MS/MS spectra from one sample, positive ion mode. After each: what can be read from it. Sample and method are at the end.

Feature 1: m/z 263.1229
70.0657 5 C4H8N+
72.0813 100 C4H10N+
73.0652 5 C4H9O+
84.0449 6 C4H6NO+
84.0811 17 C5H10N+
85.0288 23 C4H5O2+
89.1076 20 C4H13N2+
114.0913 8 C6H12NO+
129.1021 11 C6H13N2O+
130.0859 9 C6H12NO2+
131.1179 6 C6H15N2O+
134.0446 7 C4H8NO4+
138.0185 5 C6H4NO3+
147.1125 5 C6H15N2O2+
156.1016 5 C8H14NO2+
173.1277 9 C8H17N2O2+ loss of C2H2O4
182.0810 11 C9H12NO3+ loss of CH7NO3
192.0659 7 C10H10NO3+ loss of H9NO3
194.0807 5
198.9818 6
199.1079 5 C9H15N2O3+ loss of CH2O2 + H2O
209.0921 6 C10H13N2O3+ loss of 3 H2O
210.0750 17 C10H12NO4+ loss of 2 H2O + NH3
216.9915 12
228.0857 39 C10H14NO5+ loss of H2O + NH3
245.1124 61 C10H17N2O5+ loss of H2O
246.0963 50 C10H16NO6+ loss of NH3
263.1225 35 C10H19N2O6+ precursor
Call: Likely formula C10H18N2O6 ([M+H]+, ion C10H19N2O6+). Observed at 1.4 min.
Possible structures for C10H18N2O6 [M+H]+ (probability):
NCCCCNC(=O)CC(O)(CC(=O)O)C(=O)O: 49%
none of these: 51%

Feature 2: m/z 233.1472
60.0814 10 C3H10N+
69.0704 5 C5H9+
70.0656 7 C4H8N+
72.0811 8 C4H10N+
74.0605 30 C3H8NO+
84.0444 2
85.0287 100 C4H5O2+
86.0319 7
86.0967 10 C5H12N+
105.0333 11 C7H5O+
111.0442 3
111.1167 3
114.0549 12 C5H8NO2+
115.0584 2
118.0863 2
127.1115 2
129.0275 2
130.0866 2
132.1016 10 C6H14NO2+
133.9660 2
141.9583 2
155.0696 3
161.9608 4
173.0803 22 C8H13O4+ loss of C2H8N2
187.1441 8 C9H19N2O2+ loss of CH2O2
187.9383 2
216.0860 2
217.1059 15
Call: Likely formula C10H20N2O4 ([M+H]+, ion C10H21N2O4+). Likely class: Carboxylic acids and derivatives. Observed at 1.8 min.

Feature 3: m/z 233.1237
60.0448 6 C2H6NO+
60.0561 4
70.0656 20 C4H8N+
72.0812 100 C4H10N+
73.0845 4
84.0447 2
84.0811 6 C5H10N+
84.9600 5
86.0967 33 C5H12N+
112.0872 4 C5H10N3+
114.0549 4 C5H8NO2+
115.0864 8 C5H11N2O+
116.0705 10 C5H10NO2+
118.0608 7 C3H8N3O2+
129.1020 6 C6H13N2O+
130.0497 6 C5H8NO3+
130.0861 4
133.0607 6 C4H9N2O3+
158.0924 4 C6H12N3O2+ loss of C2H5NO2
159.0762 4 C6H11N2O3+ loss of C2H6N2O
175.1184 13 C6H15N4O2+ loss of C2H2O2
186.9229 2
203.1136 5 C7H15N4O3+ loss of CH2O
206.0341 2
214.9189 5
215.1133 15 C8H15N4O3+ loss of H2O
217.1071 4
233.1244 32 C8H17N4O4+ precursor
Call: Likely formula C8H16N4O4 ([M+H]+, ion C8H17N4O4+). Likely class: Carboxylic acids and derivatives. Observed at 1.3 min.

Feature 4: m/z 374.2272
70.0657 6 C4H8N+
72.0813 13 C4H10N+
81.0340 12 C5H5O+
84.0449 8 C4H6NO+
84.0812 8 C5H10N+
86.0968 51 C5H12N+
109.0285 9 C6H5O2+
116.0707 7 C5H10NO2+
120.0808 20 C8H10N+
128.0457 8 C4H6N3O2+
129.1021 9 C6H13N2O+
130.0496 9 C5H8NO3+
132.0285 9 C4H6NO4+
137.0452 10 C4H9O5+
147.0757 9 C5H11N2O3+
147.1487 15 C7H19N2O+
166.0859 12 C9H12NO2+
192.0459 17
199.1797 19 C11H23N2O+
200.0913 41 C9H14NO4+
200.1386 9 C9H18N3O2+
201.0514 12
211.1432 9 C11H19N2O2+
285.1437 100 C13H21N2O5+ loss of C4H11NO
286.1463 12
357.2005 73 C17H29N2O6+ loss of NH3
358.2040 10
374.2277 50 C17H32N3O6+ precursor
Call: Likely formula C17H31N3O6 ([M+H]+, ion C17H32N3O6+). Observed at 1.6 min.
Possible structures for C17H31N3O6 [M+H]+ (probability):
Leu-Leu-Glu, CC(C)CC(N)C(=O)NC(CC(C)C)C(=O)NC(CCC(=O)O)C(=O)O: 32%
Ile-Ile-Glu, CCC(C)C(N)C(=O)NC(C(=O)NC(CCC(=O)O)C(=O)O)C(C)CC: 5%
Leu-Ile-Glu, CCC(C)C(NC(=O)C(N)CC(C)C)C(=O)NC(CCC(=O)O)C(=O)O: 4%
none of these: 59%

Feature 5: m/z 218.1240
60.0562 7
69.0703 6
70.0656 17 C4H8N+
72.0813 22 C4H10N+
84.0448 5 C4H6NO+
84.0811 12 C5H10N+
90.0553 5 C3H8NO2+
101.0710 4
111.1166 3
112.0868 4 C5H10N3+
116.0705 13 C5H10NO2+
129.1018 5 C6H13N2O+ loss of CH3N3O2
130.0496 11 C5H8NO3+ loss of C2H8N4
130.0857 4
147.0758 9 C5H11N2O3+ loss of C2H5N3
148.0599 12
158.0921 11 C6H12N3O2+ loss of CH4N2O
159.0640 3
159.0761 4 C6H11N2O3+ loss of CH5N3
175.1184 100 C6H15N4O2+ loss of HNCO
176.1210 4
182.9620 3
190.9884 5
191.0592 6
200.1024 6
200.9724 32
201.0981 19 C7H13N4O3+ loss of NH3
218.1240 17 C7H16N5O3+ precursor
Call: Likely formula C7H15N5O3 ([M+H]+, ion C7H16N5O3+). Likely class: Carboxylic acids and derivatives. Observed at 1.3 min.

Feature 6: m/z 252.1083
59.0496 2
72.0814 11 C4H10N+
74.0605 3
90.0554 4 C3H8NO2+
117.0547 2
118.0863 10
136.0615 100 C5H6N5+
137.0657 4
149.0229 4
161.0292 2
205.0554 2
216.0859 2
223.0658 4
224.0674 2
234.0966 1
Call: Likely formula C10H13N5O3 ([M+H]+, ion C10H14N5O3+). Observed at 1.5 min.
Possible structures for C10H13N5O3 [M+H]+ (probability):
Deoxyadenosine, Nc1ncnc2c1ncn2C1CC(O)C(CO)O1: 25%
none of these: 75%

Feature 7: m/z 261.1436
69.0704 7 C5H9+
70.0655 2 C4H8N+
72.0814 3 C4H10N+
84.0449 4 C4H6NO+
84.0811 9 C5H10N+
85.0288 11 C4H5O2+
86.0968 100 C5H12N+
87.1001 4
104.1070 22
105.1105 5
106.1114 5
118.0863 4 C5H12NO2+
129.1019 4 C6H13N2O+
130.0495 16 C5H8NO3+
130.0863 2 C6H12NO2+
141.0308 2
143.1175 4 C7H15N2O+
144.1016 4
147.0761 12 C5H11N2O3+
147.1124 3 C6H15N2O2+
148.0600 19 C5H10NO4+
156.0360 2
164.0603 2
171.0415 2
172.0483 4
187.0538 3
202.0589 2
261.1457 3 C11H21N2O5+ precursor
Call: Level 3: C11H20N2O5 | [M+H]+ | Leu-Glu or isomer | CC(C)CC(N)C(=O)NC(CCC(=O)O)C(=O)O. Class: Carboxylic acids and derivatives. Observed at 1.5 min.

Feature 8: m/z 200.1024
69.0705 19 C5H9+
70.0657 29 C4H8N+
72.0812 2
74.0970 2
84.0447 3
84.0810 9 C5H10N+
86.0604 2
86.0966 4 C5H12N+
87.0444 13 C4H7O2+
95.0604 2
96.0637 1
96.9610 1
108.0446 9 C6H6NO+ loss of C2H8N2O2
110.0713 2
111.1169 8
113.9638 1
114.0662 13 C4H8N3O+ loss of C4H6O2
114.9718 2
128.9511 2
137.0705 1
152.0703 2
154.0971 81 C7H12N3O+ loss of CH2O2
155.1007 2
158.9615 2
159.0499 2
182.0922 95 C8H12N3O2+ loss of H2O
183.0954 4
200.1030 100 C8H14N3O3+ precursor
Call: Likely formula C8H13N3O3 ([M+H]+, ion C8H14N3O3+). Likely class: Carboxylic acids and derivatives. Observed at 1.3 min.
Possible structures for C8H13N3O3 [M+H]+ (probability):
4-(2-imino-3-methyl-5-oxoimidazolidin-1-yl)butanoic acid, CN1CC(=O)N(CCCC(=O)O)C1=N: 19%
CN1CC(=O)NC1=NCCCC(=O)O (in silico): 3%
none of these: 78%

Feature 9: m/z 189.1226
57.0341 3
60.0813 3
69.0704 3
70.0657 4
72.0813 20 C4H10N+
75.0558 8 C2H7N2O+
84.0447 3
84.0812 22 C5H10N+
86.0968 100 C5H12N+
87.0444 21 C4H7O2+
87.1002 4
111.0443 2
115.0387 9 C5H7O3+ loss of C3H10N2
118.0864 3
125.0342 2
126.0912 25 C7H12NO+ loss of CH5NO2
128.0706 4
129.0907 9 C7H13O2+ loss of CH4N2O
130.0498 4 C5H8NO3+ loss of C3H9N
130.0861 6 C6H12NO2+ loss of C2H5NO
132.1016 55 C6H14NO2+ loss of C2H3NO
143.1176 52 C7H15N2O+ loss of CH2O2
144.1017 3
144.1379 5
149.0227 5
171.0401 3
172.0964 3
189.1247 9 C8H17N2O3+ precursor
Call: Likely formula C8H16N2O3 ([M+H]+, ion C8H17N2O3+). Likely class: Carboxylic acids and derivatives. Observed at 1.6 min.
Possible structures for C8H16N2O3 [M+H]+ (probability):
Gly-Ile, CCC(C)C(NC(=O)CN)C(=O)O: 49%
Gly-Leu, CC(C)CC(NC(=O)CN)C(=O)O: 5%
none of these: 46%

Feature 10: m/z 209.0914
59.0497 7 C3H7O+
67.0547 32 C5H7+
69.0340 21 C4H5O+
73.0652 7 C4H9O+
74.0241 9 C2H4NO2+
81.0340 35 C5H5O+
83.0495 5 C5H7O+
85.0288 47 C4H5O2+
87.0444 8 C4H7O2+
94.0653 87 C6H8N+ from *c1ccccc1N
95.0494 67 C6H7O+
97.0285 13 C5H5O2+
99.0078 12 C4H3O3+
101.0236 12 C4H5O3+
109.0288 15 C6H5O2+
115.1229 46
120.0444 17 C7H6NO+ from *C(=O)c1ccccc1N
127.0387 10 C6H7O3+ loss of C4H6N2
136.0753 100 C8H10NO+ from *CC(=O)c1ccccc1N
146.0596 66 C9H8NO+ loss of CH5NO2
150.0547 23 C8H8NO2+ loss of C2H5NO
151.0752 18 C9H11O2+ loss of CH2N2O
157.0129 9
164.0698 7 C9H10NO2+ loss of CH3NO
174.0546 38 C10H8NO2+ loss of H2O + NH3
192.0650 48 C10H10NO3+ loss of NH3
193.0856 8
209.0953 7
Call: Kynurenine, Nc1ccccc1C(=O)CC(N)C(=O)O; C10H12N2O3, [M+H]+. No standard was run. Observed at 1.6 min.
Possible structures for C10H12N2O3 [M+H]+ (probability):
Kynurenine, Nc1ccccc1C(=O)CC(N)C(=O)O: 100%
none of these: 0%

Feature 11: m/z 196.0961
55.0549 8 C4H7+
59.0496 2
62.0605 5 C2H8NO+
70.0655 1
83.0493 5 C5H7O+
84.0446 1
84.0809 4 C5H10N+
86.0964 1
87.0441 7 C4H7O2+
89.0598 2
93.0694 1
96.0446 81 C5H6NO+
97.0477 2
101.0599 45 C5H9O2+ loss of C5H5NO
102.0631 2
110.0085 1
110.0601 9 C6H8NO+ loss of C4H6O2
120.0810 1
128.0191 2
129.1022 2
129.1384 2
137.0592 1
140.1066 1
150.0067 1
161.0114 1
165.9955 2
168.0649 10 C8H10NO3+ loss of C2H4
196.0961 100 C10H14NO3+ precursor
Call: The ion is C10H14NO3+. Observed at 1.4 min.
Possible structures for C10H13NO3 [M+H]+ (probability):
5-(4-oxo-1-pyridinyl)pentanoic acid, O=C(O)CCCCn1ccc(=O)cc1: 14%
O=C([O-])CCCC[n+]1cccc(O)c1 (in silico): 3%
none of these: 83%

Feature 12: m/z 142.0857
55.0549 3 C4H7+ loss of C3H5NO2
60.0448 1
67.0547 1
68.0500 20 C4H6N+ loss of C3H6O2
69.0338 1 C4H5O+ loss of C3H7NO
69.0533 1
69.0702 1 C5H9+ loss of C2H3NO2
70.0654 1
71.0497 2 C4H7O+ loss of C3H5NO
79.0547 2 C6H7+ loss of CH5NO2
81.0701 1 C6H9+ loss of CH3NO2
83.0492 1 C5H7O+ loss of C2H5NO
83.0858 3 C6H11+ loss of CHNO2
85.0649 1 C5H9O+ loss of C2H3NO
86.0965 2 C5H12N+ loss of C2O2
96.0809 26 C6H10N+ loss of CH2O2
97.0398 1
97.0650 3 C6H9O+ loss of CH3NO
97.1013 4
107.0856 2
113.0595 1 C6H9O2+ loss of CH3N
113.9636 2
124.0757 1 C7H10NO+ loss of H2O
125.0232 1
125.0341 1
125.0592 2 C7H9O2+ loss of NH3
125.0958 2
142.0859 100 C7H12NO2+ precursor
Call: The ion is C7H12NO2+. Observed at 1.6 min.

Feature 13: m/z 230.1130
70.0657 100 C4H8N+
72.0813 16 C4H10N+
84.0446 3
84.0811 11 C5H10N+
86.0966 10 C5H12N+
100.0760 12 C5H10NO+
114.0661 33 C4H8N3O+
116.0705 23 C5H10NO2+
127.0863 6 C6H11N2O+
129.1021 11 C6H13N2O+
130.0859 10 C6H12NO2+
142.0177 10
142.0860 3
144.0764 7 C5H10N3O2+ loss of C4H6O2
147.1124 8 C6H15N2O2+ loss of C3HNO2
166.0971 9 C8H12N3O+ loss of CH2O2 + H2O
171.0757 5 C7H11N2O3+ loss of C2H5NO
173.0918 6 C7H13N2O3+ loss of C2H3NO
181.9727 3
184.1078 20 C8H14N3O2+ loss of CH2O2
185.0234 9
195.0761 8 C9H11N2O3+ loss of H2O + NH3
196.0596 15
200.1030 3
203.0336 20
203.1127 10
212.1025 14 C9H14N3O3+ loss of H2O
230.1131 86 C9H16N3O4+ precursor
Call: Likely formula C9H15N3O4 ([M+H]+, ion C9H16N3O4+). Observed at 1.3 min.
Possible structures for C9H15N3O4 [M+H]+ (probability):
asparagylproline, NC(=O)CC(N)C(=O)N1CCCC1C(=O)O: 7%
prolylasparagine, NC(=O)CC(NC(=O)C1CCCN1)C(=O)O: 4%
none of these: 89%

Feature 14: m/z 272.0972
57.0342 7 C3H5O+
69.0340 18 C4H5O+
70.0657 20
81.0339 8 C5H5O+
85.0287 57 C4H5O2+
90.0553 100
97.0287 37 C5H5O2+
109.0286 24 C6H5O2+
110.0716 11
116.0707 22
125.0235 9 C6H5O3+
127.0390 47 C6H7O3+
137.0460 7
145.0495 11 C6H9O4+
152.0702 27
153.0177 36 C7H5O4+
155.0336 58 C7H7O4+
156.0768 8
165.0184 20
173.0442 62 C7H9O5+ loss of CH9NO4
175.1190 21
183.0292 7 C8H7O5+ loss of H11NO4
184.0639 30
191.0552 9 C7H11O6+ loss of CH7NO3
192.1376 9
201.0393 64 C8H9O6+ loss of H9NO3
227.0846 6
237.0603 19 C8H13O8+ loss of H2O + NH3
Call: The ion is C8H18NO9+. Observed at 1.7 min.

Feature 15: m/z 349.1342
60.0562 6
70.0657 12 C4H8N+
72.0811 3
86.0968 5 C5H12N+
112.0868 2
113.0706 2
115.0864 3
116.0706 7 C5H10NO2+
120.0803 2
130.0970 3
132.1017 2
136.0617 8
157.1082 2
158.0804 2
158.0919 10 C6H12N3O2+
173.1281 5 C8H17N2O2+
175.1184 100 C6H15N4O2+
176.1213 3
184.0626 2
192.0469 2
217.1299 5 C8H17N4O3+
235.0699 2
236.0551 2
259.1390 8 C10H19N4O4+ loss of C2H2O4
268.0919 2
289.1120 2
331.1233 4
349.1342 14 C12H21N4O8+ precursor
Call: Likely formula C12H20N4O8 ([M+H]+, ion C12H21N4O8+). Likely class: Carboxylic acids and derivatives. Observed at 1.6 min.
Possible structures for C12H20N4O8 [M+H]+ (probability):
N=C(N)NCCCC(NC(=O)C(O)(CC(=O)O)CC(=O)O)C(=O)O: 17%
NC(N)=NCCCC(N)C(=O)OC(=O)CC(O)(CC(=O)O)C(=O)O: 4%
N2-(2-Carboxymethyl-2-hydroxysuccinoyl)arginine, COC(=O)C(O)(CC(=O)O)C(=O)NC(CCCNC(=N)N)C(=O)O: 3%
none of these: 76%

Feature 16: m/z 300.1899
69.0340 6 C4H5O+
70.0656 62 C4H8N+
72.0813 38 C4H10N+
85.0289 4 C4H5O2+
86.0967 50 C5H12N+
89.0599 20
102.0553 4 C4H8NO2+
104.1071 8 C5H14NO+
116.0705 100 C5H10NO2+
118.0863 34 C5H12NO2+
120.0659 6 C4H10NO3+
120.0806 11 C8H10N+
133.0853 11
136.0613 21
137.0654 5
141.1015 9 C7H13N2O+
157.0972 4 C7H13N2O2+
157.1330 46 C8H17N2O+
166.0721 10
166.0860 6 C9H12NO2+
167.0758 9
183.1492 5 C10H19N2O+
184.0629 17
187.1072 44 C8H15N2O3+
202.0598 5
210.0461 5
229.1539 20 C11H21N2O3+ loss of C3H5NO
255.0164 9
Call: Likely formula C14H25N3O4 ([M+H]+, ion C14H26N3O4+). Observed at 1.6 min.
Possible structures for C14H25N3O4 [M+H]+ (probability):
Leu-Ala-Pro, CC(C)CC(N)C(=O)NC(C)C(=O)N1CCCC1C(=O)O: 7%
Ile-Ala-Pro, CCC(C)C(N)C(=O)NC(C)C(=O)N1CCCC1C(=O)O: 5%
none of these: 88%

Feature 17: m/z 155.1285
58.0658 5 C3H8N+ loss of C4H7N3
69.0453 1
72.9376 4
83.0608 2
85.0764 9 C4H9N2+ loss of C3H6N2
90.9480 3
93.0451 1
95.0606 5 C5H7N2+ loss of C2H8N2
95.0858 1
109.1013 1
110.0713 83 C5H8N3+ loss of C2H7N
112.0869 4 C5H10N3+ loss of C2H5N
113.9637 4
118.9425 2
155.1286 100 C7H15N4+ precursor
Call: Likely formula C7H14N4 ([M+H]+, ion C7H15N4+). Observed at 1.3 min.
Possible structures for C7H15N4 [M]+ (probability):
1-methyl-3,5,7-triaza-1-azoniatricyclo[3.3.1.13,7]decane, C[N+]12CN3CN(CN(C3)C1)C2: 10%
none of these: 90%

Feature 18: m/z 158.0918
60.0560 2
69.0704 1 C5H9+ loss of CH3N3O2
70.0657 8 C4H8N+ loss of C2H4N2O2
72.0812 1 C4H10N+ loss of C2H2N2O2
81.0338 1 C5H5O+ loss of CH7N3O
81.0702 1
84.0152 1
84.0809 1 C5H10N+ loss of CH2N2O2
85.0286 1 C4H5O2+ loss of C2H7N3
95.0854 2
98.0602 4 C5H8NO+ loss of CH4N2O
98.9754 1
99.0443 9 C5H7O2+ loss of CH5N3
102.0914 3 C5H12NO+ loss of CN2O
104.1069 2
106.9919 2
111.0550 2 C5H7N2O+ loss of CH5NO
111.9684 3
112.0280 1
112.0587 1
112.0870 14 C5H10N3+ loss of CH2O2
112.9667 3
113.0708 2 C5H9N2O+ loss of CH3NO
113.9634 1
116.0705 3 C5H10NO2+ loss of CH2N2
140.0811 1 C6H10N3O+ loss of H2O
141.0656 4 C6H9N2O2+ loss of NH3
158.0920 100 C6H12N3O2+ precursor
Call: Likely formula C6H11N3O2 ([M+H]+, ion C6H12N3O2+). Observed at 1.5 min.
Possible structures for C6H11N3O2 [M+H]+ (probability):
NC1=NCCCC(C(=O)O)N1: 8%
CC(=CCNC(=N)N)C(=O)O (in silico): 5%
2-(4,5-dioxopentyl)guanidine, NC(N)=NCCCC(=O)C=O: 5%
none of these: 82%

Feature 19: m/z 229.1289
70.0656 100 C4H8N+
72.0813 13 C4H10N+
83.0495 3
84.0447 4
84.0813 16 C5H10N+
86.0970 14 C5H12N+
100.0761 14 C5H10NO+
105.0335 4
110.0714 4
112.0508 26 C4H6N3O+
114.0662 90 C4H8N3O+
116.0705 59 C5H10NO2+
127.0865 5 C6H11N2O+
129.1015 22 C6H13N2O+
130.0862 5 C6H12NO2+ loss of C3H5N3O
142.0333 3
142.0862 7 C7H12NO2+ loss of C2H5N3O
144.0768 4
156.0764 5 C6H10N3O2+ loss of C3H7NO
166.0971 26 C8H12N3O+ loss of CH5NO2
167.0821 3
173.0917 5 C7H13N2O3+ loss of C2H4N2
182.0924 13 C8H12N3O2+ loss of CH5NO
184.1075 22 C8H14N3O2+ loss of CH3NO
196.0609 16
210.1249 3
211.1221 4
212.1036 14 C9H14N3O3+ loss of NH3
Call: Likely formula C9H16N4O3 ([M+H]+, ion C9H17N4O3+). Likely class: Carboxylic acids and derivatives. Observed at 1.3 min.
Possible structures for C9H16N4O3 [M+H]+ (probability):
CC1NC(=NCCCC(N)C(=O)O)N=C1O: 35%
CC1C(=O)NC(=N)N1CCCC(N)C(=O)O: 6%
none of these: 59%

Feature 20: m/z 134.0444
69.0341 2
70.0293 9 C3H4NO+ loss of CH2O2 + H2O
70.0656 2
73.0653 12
74.0241 100 C2H4NO2+ loss of C2H4O2
88.0396 71 C3H6NO2+ loss of CH2O2
88.0760 6
89.0430 2
89.0600 2
116.0343 5 C4H6NO3+ loss of H2O
116.0706 2
134.0445 8 C4H8NO4+ precursor
Call: The ion is C4H8NO4+. Likely class: Carboxylic acids and derivatives. Observed at 1.5 min.

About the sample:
Organisms in the study include: Bacteria, Fungi
Instrument: Q Exactive Plus
Preparation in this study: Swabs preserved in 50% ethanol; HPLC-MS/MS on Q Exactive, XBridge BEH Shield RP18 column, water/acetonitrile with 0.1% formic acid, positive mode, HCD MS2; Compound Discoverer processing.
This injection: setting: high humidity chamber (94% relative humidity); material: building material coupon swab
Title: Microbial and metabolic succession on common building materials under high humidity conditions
